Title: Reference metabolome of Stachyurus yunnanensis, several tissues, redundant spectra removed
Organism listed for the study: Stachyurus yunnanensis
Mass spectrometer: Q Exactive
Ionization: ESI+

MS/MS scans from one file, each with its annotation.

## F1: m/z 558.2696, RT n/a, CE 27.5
[114.055,388]
[131.049,88] [C9H7O+]
[137.060,999] [C8H9O2+]
[153.018,166] [C7H5O4+]
[161.059,61] [C10H9O2+]
[193.064,66] [C14H9O+]
[219.080,68] [C16H11O+]
[221.060,152] [C15H9O2+]
[225.091,101] [C15H13O2+]
[251.106,72] [C17H15O2+]
[253.086,116] [C16H13O3+]
[266.066,250] [C12H12NO6+]
[267.101,133] [C17H15O3+]
[279.101,178] [C18H15O3+]
[285.112,487] [C17H17O4+]
[299.127,72]
[311.127,395] [C19H19O4+]
[329.138,170] [C19H21O5+]
Ion formula C30H40NO9+; adduct and structure open.

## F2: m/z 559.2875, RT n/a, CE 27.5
[171.042,7] [C9H8NaO2+]
[240.129,5]
[367.134,8]
[369.153,21] [C16H26NaO8+]
[467.242,6]
[559.287,999] [C29H44NaO9+ precursor]
Ion formula C29H44NaO9+; adduct and structure open.
Structure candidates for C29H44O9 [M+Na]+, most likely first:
  Actodigin, CC12CCC(OC3OC(CO)C(O)C(O)C3O)CC1CCC1C2CCC2(C)C(C3=CCOC3=O)CCC12O 14%
  not listed 86%

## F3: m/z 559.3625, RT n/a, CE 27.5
[55.055,415] [C4H7+]
[67.055,799] [C5H7+]
[69.071,455] [C5H9+]
[79.055,724] [C6H7+]
[81.034,596] [C5H5O+]
[81.071,890] [C6H9+]
[91.055,950] [C7H7+]
[93.070,609] [C7H9+]
[95.086,468] [C7H11+]
[97.065,400] [C6H9O+]
[105.070,901] [C8H9+]
[107.086,342] [C8H11+]
[119.086,567] [C9H11+]
[131.086,451] [C10H11+]
[133.101,525] [C10H13+]
[275.200,999] [C18H27O2+]
[541.351,403] [C33H49O6+ (H2O lost)]
[559.362,689] [C33H51O7+ precursor]
Ion formula probably C33H51O7+.
